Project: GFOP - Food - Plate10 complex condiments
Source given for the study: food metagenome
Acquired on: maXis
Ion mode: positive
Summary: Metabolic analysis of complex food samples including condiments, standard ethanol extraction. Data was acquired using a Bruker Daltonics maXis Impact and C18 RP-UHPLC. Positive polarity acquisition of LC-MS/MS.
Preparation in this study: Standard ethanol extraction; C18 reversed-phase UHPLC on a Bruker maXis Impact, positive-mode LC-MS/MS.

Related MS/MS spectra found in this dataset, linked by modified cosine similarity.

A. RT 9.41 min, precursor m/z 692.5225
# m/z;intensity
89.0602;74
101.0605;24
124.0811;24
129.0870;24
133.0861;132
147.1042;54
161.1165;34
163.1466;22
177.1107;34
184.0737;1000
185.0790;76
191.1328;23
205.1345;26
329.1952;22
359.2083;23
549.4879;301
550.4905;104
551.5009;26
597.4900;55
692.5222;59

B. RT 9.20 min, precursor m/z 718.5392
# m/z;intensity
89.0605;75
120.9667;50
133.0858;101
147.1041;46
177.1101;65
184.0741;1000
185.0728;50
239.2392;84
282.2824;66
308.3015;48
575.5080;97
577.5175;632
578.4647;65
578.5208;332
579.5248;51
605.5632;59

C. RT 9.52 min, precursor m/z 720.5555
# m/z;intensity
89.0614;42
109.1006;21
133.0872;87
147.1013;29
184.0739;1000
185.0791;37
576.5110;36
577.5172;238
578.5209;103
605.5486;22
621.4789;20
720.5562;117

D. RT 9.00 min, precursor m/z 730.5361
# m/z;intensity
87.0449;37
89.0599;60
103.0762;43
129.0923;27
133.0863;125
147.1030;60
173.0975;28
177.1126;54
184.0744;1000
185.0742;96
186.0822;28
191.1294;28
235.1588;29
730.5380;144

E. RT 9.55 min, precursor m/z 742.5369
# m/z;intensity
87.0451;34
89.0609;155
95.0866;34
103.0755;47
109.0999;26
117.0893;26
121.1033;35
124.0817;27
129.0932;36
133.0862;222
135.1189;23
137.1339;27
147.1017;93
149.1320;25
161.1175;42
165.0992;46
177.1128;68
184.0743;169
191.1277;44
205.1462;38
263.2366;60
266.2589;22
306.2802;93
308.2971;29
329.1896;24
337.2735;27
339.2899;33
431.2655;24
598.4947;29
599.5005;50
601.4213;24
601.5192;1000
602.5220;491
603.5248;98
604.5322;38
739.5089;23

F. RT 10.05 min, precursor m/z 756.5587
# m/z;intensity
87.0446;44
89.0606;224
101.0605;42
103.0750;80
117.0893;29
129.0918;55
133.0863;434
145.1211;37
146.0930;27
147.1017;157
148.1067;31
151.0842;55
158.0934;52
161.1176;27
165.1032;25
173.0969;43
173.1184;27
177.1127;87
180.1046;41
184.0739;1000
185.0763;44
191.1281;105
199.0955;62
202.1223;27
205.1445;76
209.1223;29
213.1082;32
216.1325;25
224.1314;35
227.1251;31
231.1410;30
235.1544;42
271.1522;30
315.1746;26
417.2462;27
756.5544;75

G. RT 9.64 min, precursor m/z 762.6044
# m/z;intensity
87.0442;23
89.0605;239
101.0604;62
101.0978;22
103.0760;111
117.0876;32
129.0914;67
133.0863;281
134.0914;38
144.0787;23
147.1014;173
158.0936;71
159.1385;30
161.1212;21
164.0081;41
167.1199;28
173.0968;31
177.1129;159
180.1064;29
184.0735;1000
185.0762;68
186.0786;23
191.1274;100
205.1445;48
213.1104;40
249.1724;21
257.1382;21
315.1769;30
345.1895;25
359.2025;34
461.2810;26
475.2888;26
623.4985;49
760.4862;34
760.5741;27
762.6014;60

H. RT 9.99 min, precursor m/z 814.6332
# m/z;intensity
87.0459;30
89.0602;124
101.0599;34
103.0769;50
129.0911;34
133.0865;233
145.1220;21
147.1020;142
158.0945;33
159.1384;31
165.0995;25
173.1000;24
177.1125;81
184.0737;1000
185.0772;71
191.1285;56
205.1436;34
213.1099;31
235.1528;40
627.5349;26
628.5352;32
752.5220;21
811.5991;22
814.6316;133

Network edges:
H - F: 58.0745 (+C4H10)
G - F: 6.0458 (+H6)
H - D: 84.0971 (+C6H12)
D - A: 38.0136 (+C3H2)
C - A: 28.0331 (+C2H4)
C - B: 2.0164 (+H2)
E - B: 23.9977 (+C2)

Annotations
F: Fragments are those of a phosphatidylcholine. Mass fits PC 34:3, C42H78NO8P, as [M+H]+.
H: Fragments are those of a phosphatidylcholine. Mass fits PC 38:2, C46H88NO8P, as [M+H]+.
G: PC 34:0, C42H84NO8P, [M+H]+; phosphatidylcholine by its class-specific fragments.
D: phosphatidylcholine; PC 32:2; C40H76NO8P; [M+H]+.
A: [M+H]+ of PC 29:0, C37H74NO8P (rule-based lipid annotation).
C: PC 31:0, C39H78NO8P, [M+H]+; phosphatidylcholine by its class-specific fragments.
B: Composition C39H77NO8P+; not identified further. Class: Glycerophospholipids.
E: Composition C41H77NO8P+; not identified further. Class: Glycerophospholipids.
